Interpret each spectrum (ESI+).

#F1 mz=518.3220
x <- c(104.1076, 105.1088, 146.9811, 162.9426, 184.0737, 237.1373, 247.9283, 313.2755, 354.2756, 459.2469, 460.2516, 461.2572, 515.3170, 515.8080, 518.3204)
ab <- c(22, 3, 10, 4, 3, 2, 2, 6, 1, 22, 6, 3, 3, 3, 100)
label <- c("C5H14NO+", NA, "C2H5NaO4P+", NA, NA, NA, NA, NA, NA, "C21H41NaO7P+ loss of C3H9N", NA, NA, NA, NA, "C24H50NNaO7P+ precursor")
ID: Level 3: C24H50NO7P | [M+Na]+ | LPC 16:0 or isomer. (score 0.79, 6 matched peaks). It comes off at 6.9 min.

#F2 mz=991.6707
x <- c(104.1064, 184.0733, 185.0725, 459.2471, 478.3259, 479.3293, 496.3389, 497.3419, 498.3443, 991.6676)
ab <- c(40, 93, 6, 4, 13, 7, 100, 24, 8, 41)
label <- c("C5H14NO+", "C5H15NO4P+", NA, NA, NA, NA, NA, NA, NA, "C48H101N2O14P2+ precursor")
ID: Composition C48H101N2O14P2+; not identified further. It comes off at 6.9 min.

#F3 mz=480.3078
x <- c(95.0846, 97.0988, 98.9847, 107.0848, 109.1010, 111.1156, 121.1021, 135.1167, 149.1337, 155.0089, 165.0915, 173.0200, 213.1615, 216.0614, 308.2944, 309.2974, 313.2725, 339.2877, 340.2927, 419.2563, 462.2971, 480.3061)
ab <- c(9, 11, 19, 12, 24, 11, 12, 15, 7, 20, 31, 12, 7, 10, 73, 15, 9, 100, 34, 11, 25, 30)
label <- c("C7H11+", NA, "H4O4P+", "C8H11+", "C8H13+", NA, NA, "C10H15+", NA, NA, "C10H13O2+", "C3H10O6P+", NA, NA, "C20H38NO+", NA, "C19H37O3+", "C21H39O3+", NA, "C21H40O6P+ loss of C2H7NO", "C23H45NO6P+ loss of H2O", "C23H47NO7P+ precursor")
ID: Composition C23H47NO7P+; not identified further. Class: Glycerophospholipids. It comes off at 7.1 min.

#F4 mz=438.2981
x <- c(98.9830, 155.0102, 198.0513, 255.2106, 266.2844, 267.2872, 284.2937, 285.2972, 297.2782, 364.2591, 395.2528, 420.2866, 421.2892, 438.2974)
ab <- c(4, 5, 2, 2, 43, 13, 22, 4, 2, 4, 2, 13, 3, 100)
label <- c(NA, "C3H8O5P+", "C5H13NO5P+", "C19H27+", "C18H36N+", NA, "C18H38NO+", NA, "C19H37O2+", "C18H39NO4P+ loss of C3H6O2", NA, "C21H43NO5P+ loss of H2O", NA, "C21H45NO6P+ precursor")
ID: C21H45NO6P+; most likely C21H44NO6P as [M+H]+. No structure assigned. Class: Glycerophospholipids. It comes off at 7.1 min.

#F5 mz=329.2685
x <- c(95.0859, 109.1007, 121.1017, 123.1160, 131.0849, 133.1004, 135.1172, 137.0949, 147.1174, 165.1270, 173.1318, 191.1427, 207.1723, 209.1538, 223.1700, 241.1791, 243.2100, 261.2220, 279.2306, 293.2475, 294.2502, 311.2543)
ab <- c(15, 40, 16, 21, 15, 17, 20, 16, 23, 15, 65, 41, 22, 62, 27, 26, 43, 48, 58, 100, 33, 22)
label <- c("C7H11+", "C8H13+", "C9H13+", "C9H15+", "C10H11+", "C10H13+", "C10H15+", NA, "C11H15+", "C11H17O+", "C13H17+", NA, NA, NA, NA, "C14H25O3+ loss of C5H12O", "C18H27+ loss of CH10O4", "C18H29O+ loss of CH8O3", "C18H31O2+ loss of CH6O2", "C19H33O2+ loss of 2 H2O", NA, NA)
ID: Composition C19H37O4+; not identified further. It comes off at 7.2 min.
Structure candidates for C19H36O4 [M+H]+, most likely first: 0.07 methyl 8-[3-(2-hydroxyoctyl)oxiran-2-yl]octanoate, CCCCCCC(O)CC1OC1CCCCCCCC(=O)OC; 0.06 methyl 8-[5-(1-hydroxyhexyl)oxolan-2-yl]octanoate, CCCCCC(O)C1CCC(CCCCCCCC(=O)OC)O1; 0.05 CCCCCC1OC1CCC(O)CCCCCCCC(=O)OC; 0.82 other

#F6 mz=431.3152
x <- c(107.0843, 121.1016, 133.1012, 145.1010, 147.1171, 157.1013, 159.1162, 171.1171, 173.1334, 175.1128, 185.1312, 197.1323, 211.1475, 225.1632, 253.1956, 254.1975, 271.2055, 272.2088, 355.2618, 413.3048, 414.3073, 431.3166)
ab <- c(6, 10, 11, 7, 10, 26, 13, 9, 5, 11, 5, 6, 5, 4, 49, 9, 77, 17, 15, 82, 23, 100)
label <- c(NA, "C9H13+", "C10H13+", "C11H13+", "C11H15+", "C12H13+", "C12H15+", "C13H15+", NA, NA, "C14H17+", "C15H17+", "C16H19+", "C17H21+", "C19H25+", NA, "C19H27O+", NA, "C24H35O2+ loss of C3H8O2", "C27H41O3+ loss of H2O", NA, "C27H43O4+ precursor")
ID: Composition C27H43O4+; not identified further. It comes off at 7.2 min.

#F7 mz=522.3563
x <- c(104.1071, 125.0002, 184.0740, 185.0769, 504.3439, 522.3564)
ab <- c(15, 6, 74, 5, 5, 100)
label <- c("C5H14NO+", "C2H6O4P+", "C5H15NO4P+", NA, "C26H51NO6P+ loss of H2O", "C26H53NO7P+ precursor")
ID: Level 3: LPC 18:1 | C26H52NO7P | [M+H]+. It comes off at 7.2 min.

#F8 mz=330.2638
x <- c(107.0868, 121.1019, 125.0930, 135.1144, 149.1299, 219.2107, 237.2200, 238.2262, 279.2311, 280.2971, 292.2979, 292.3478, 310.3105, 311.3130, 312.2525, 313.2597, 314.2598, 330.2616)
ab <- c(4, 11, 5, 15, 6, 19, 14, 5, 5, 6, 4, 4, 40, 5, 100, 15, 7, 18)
label <- c(NA, "C9H13+", NA, NA, NA, "C16H27+", "C16H29O+ loss of C2H7NO3", NA, NA, NA, NA, NA, NA, NA, "C18H34NO3+ loss of H2O", NA, NA, "C18H36NO4+ precursor")
ID: C18H36NO4+; most likely C18H35NO4 as [M+H]+. No structure assigned. Class: Carboxylic acids and derivatives. It comes off at 7.3 min.
Structure candidates for C18H35NO4 [M+H]+, most likely first: 0.30 3-hydroxyhexadecanoyl glycine, CCCCCCCCCCCCCC(O)CC(=O)NCC(=O)O; 0.70 other

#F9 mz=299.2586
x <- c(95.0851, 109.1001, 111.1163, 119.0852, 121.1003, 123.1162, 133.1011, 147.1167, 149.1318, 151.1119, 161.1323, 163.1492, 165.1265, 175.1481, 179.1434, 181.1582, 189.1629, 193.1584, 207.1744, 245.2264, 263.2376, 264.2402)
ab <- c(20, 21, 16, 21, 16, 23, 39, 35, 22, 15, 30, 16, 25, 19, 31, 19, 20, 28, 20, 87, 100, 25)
label <- c("C7H11+", "C8H13+", "C8H15+", "C9H11+", "C9H13+", "C9H15+", "C10H13+", "C11H15+", "C11H17+", "C10H15O+", "C12H17+", NA, NA, NA, NA, "C12H21O+", NA, NA, NA, "C18H29+ loss of 3 H2O", "C18H31O+ loss of 2 H2O", NA)
ID: Composition C18H35O3+; not identified further. It comes off at 7.4 min.

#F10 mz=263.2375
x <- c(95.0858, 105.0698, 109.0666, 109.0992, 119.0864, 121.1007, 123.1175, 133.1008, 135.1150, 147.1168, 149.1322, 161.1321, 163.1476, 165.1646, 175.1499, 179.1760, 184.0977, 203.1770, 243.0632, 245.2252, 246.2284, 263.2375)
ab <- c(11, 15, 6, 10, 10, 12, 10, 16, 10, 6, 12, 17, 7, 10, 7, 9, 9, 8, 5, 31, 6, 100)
label <- c("C7H11+", "C8H9+", NA, NA, "C9H11+", "C9H13+", "C9H15+", "C10H13+", NA, "C11H15+", "C11H17+", "C12H17+", "C12H19+", "C12H21+ loss of C6H10O", NA, NA, NA, NA, NA, "C18H29+ loss of H2O", NA, "C18H31O+ precursor")
ID: Composition C18H31O+; not identified further. Class: Fatty Acyls. It comes off at 7.4 min.

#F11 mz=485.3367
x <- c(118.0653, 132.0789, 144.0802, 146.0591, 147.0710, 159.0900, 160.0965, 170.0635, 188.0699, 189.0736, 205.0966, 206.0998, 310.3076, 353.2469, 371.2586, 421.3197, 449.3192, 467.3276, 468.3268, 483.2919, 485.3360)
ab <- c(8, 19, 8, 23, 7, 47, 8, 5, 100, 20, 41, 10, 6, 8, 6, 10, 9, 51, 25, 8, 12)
label <- c("C8H8N+", NA, "C10H10N+", "C9H8NO+", NA, NA, "C7H14NO3+", NA, "C11H10NO2+", NA, "C11H13N2O2+", NA, NA, "C24H33O2+", "C24H35O3+", "C28H41N2O+ loss of CH2O2 + H2O", NA, "C29H43N2O3+ loss of H2O", NA, NA, "C29H45N2O4+ precursor")
ID: C29H45N2O4+; most likely C29H44N2O4 as [M+H]+. No structure assigned. Class: Carboxylic acids and derivatives. It comes off at 7.5 min.

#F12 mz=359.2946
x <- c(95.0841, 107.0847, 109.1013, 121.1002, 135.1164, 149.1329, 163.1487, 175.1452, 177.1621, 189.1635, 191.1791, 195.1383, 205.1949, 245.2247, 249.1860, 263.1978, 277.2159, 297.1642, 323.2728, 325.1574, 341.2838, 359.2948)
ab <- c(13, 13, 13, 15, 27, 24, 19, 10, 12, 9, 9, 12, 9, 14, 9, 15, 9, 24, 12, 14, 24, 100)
label <- c(NA, "C8H11+", "C8H13+", "C9H13+", "C10H15+", "C11H17+", "C12H19+", NA, NA, "C14H21+", "C14H23+", "C12H19O2+", "C15H25+", NA, "C16H25O2+", NA, "C18H29O2+ loss of C6H10", NA, "C24H35+ loss of 2 H2O", NA, "C24H37O+ loss of H2O", "C24H39O2+ precursor")
ID: Composition C24H39O2+; not identified further. Class: Steroids and steroid derivatives. It comes off at 7.5 min.

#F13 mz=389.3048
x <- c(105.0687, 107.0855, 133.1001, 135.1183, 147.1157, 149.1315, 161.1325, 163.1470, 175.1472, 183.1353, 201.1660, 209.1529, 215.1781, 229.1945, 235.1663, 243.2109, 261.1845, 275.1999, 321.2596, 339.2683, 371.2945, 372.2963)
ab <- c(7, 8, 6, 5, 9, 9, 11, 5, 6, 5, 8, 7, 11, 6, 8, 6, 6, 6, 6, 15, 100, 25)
label <- c(NA, "C8H11+", NA, NA, NA, "C11H17+", "C12H17+", "C12H19+", "C13H19+", NA, NA, "C13H21O2+", "C16H23+", "C17H25+", NA, "C18H27+", "C17H25O2+", "C18H27O2+", NA, "C24H35O+ loss of CH6O2", "C25H39O2+ loss of H2O", NA)
ID: Composition C25H41O3+; not identified further. Class: Steroids and steroid derivatives. It comes off at 7.7 min.

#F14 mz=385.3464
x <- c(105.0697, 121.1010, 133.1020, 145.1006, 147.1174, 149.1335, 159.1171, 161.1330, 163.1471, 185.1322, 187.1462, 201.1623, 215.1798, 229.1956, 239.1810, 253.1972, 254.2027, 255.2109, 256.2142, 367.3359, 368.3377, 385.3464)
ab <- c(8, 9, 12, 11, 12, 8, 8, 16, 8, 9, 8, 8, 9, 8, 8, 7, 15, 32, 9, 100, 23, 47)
label <- c("C8H9+", "C9H13+", "C10H13+", "C11H13+", "C11H15+", NA, "C12H15+", "C12H17+", "C12H19+", "C14H17+", NA, NA, "C16H23+", "C17H25+", NA, NA, "C19H26+•", "C19H27+", NA, "C27H43+ loss of H2O", NA, "C27H45O+ precursor")
ID: Composition C27H45O+; not identified further. Class: Steroids and steroid derivatives. It comes off at 7.7 min.

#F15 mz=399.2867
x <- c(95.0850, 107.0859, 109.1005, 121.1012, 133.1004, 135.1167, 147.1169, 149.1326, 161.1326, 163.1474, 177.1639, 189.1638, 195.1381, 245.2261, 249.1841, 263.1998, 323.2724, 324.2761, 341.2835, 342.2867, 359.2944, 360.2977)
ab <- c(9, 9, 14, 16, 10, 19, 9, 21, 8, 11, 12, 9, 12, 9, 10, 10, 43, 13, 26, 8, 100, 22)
label <- c("C7H11+", "C8H11+", "C8H13+", "C9H13+", "C10H13+", "C10H15+", "C11H15+", "C11H17+", "C12H17+", "C12H19+", "C13H21+", "C14H21+", "C12H19O2+", "C18H29+", "C16H25O2+", "C17H27O2+", NA, NA, "C24H37O+ loss of H3NaO2", NA, "C24H39O2+ loss of HNaO", NA)
ID: Lithocholic acid, C24H40O3, [M+Na]+, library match (level 2). SMILES CC(CCC(=O)O)C1CCC2C3CCC4CC(O)CCC4(C)C3CCC12C. Class: Lipids and lipid-like molecules / Steroids and steroid derivatives. It comes off at 7.7 min.

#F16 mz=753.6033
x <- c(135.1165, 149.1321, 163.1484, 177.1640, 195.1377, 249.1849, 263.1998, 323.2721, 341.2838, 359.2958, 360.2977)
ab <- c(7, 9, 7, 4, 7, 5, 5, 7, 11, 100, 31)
label <- c("C10H15+", "C11H17+", "C12H19+", "C13H21+", "C12H19O2+", "C16H25O2+", "C17H27O2+", "C24H35+", "C24H37O+", "C24H39O2+", NA)
ID: Composition C48H81O6+; not identified further. Class: Steroids and steroid derivatives. It comes off at 7.7 min.

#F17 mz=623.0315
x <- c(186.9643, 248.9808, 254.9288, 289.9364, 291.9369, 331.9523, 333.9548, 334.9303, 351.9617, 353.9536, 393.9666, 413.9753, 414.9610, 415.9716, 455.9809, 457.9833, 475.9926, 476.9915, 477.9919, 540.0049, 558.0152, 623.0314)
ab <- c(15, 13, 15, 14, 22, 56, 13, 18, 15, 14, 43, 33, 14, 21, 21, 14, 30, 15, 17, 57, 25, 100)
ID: Unknown. It comes off at 7.8 min.

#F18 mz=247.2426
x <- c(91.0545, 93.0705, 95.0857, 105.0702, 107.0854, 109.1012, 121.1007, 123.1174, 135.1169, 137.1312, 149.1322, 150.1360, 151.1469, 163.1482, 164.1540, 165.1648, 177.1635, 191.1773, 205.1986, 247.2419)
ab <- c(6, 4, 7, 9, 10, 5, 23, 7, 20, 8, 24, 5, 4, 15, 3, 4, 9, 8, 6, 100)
label <- c("C7H7+", "C7H9+", "C7H11+", "C8H9+", "C8H11+", "C8H13+", "C9H13+", "C9H15+", "C10H15+", NA, "C11H17+ loss of C7H14", NA, NA, "C12H19+ loss of C6H12", NA, NA, "C13H21+ loss of C5H10", NA, NA, "C18H31+ precursor")
ID: Composition C18H31+; not identified further. It comes off at 8.1 min.

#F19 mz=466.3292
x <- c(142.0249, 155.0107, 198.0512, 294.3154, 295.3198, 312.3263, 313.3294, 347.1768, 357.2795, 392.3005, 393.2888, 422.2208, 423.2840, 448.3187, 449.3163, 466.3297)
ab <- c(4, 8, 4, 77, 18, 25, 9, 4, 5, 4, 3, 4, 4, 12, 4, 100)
label <- c(NA, "C3H8O5P+", NA, "C20H40N+", NA, "C20H42NO+", NA, NA, NA, NA, NA, NA, NA, "C23H47NO5P+ loss of H2O", NA, "C23H49NO6P+ precursor")
ID: C23H49NO6P+; most likely C23H48NO6P as [M+H]+. No structure assigned. It comes off at 8.1 min.
Structure candidates for C23H48NO6P [M+H]+, most likely first: 0.09 CCCCCCCCC=CCCCCCCCCNCCOP(=O)(O)OCC(O)CO (in silico); 0.91 other

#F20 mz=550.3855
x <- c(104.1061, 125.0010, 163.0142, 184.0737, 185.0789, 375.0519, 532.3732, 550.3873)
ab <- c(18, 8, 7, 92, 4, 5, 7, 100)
label <- c("C5H14NO+", NA, NA, "C5H15NO4P+", NA, NA, "C28H55NO6P+ loss of H2O", "C28H57NO7P+ precursor")
ID: Level 3: LPC 20:1 | C28H56NO7P | [M+H]+. Double-bond position and branching are not determined. It comes off at 8.1 min.

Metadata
Source: Homo sapiens
Mass spectrometer: maXis
Study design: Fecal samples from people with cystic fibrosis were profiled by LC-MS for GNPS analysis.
Clinical group: cystic fibrosis
Material: feces
Data set: CF Fecal study
Keywords: cystic fibrosis, fecal
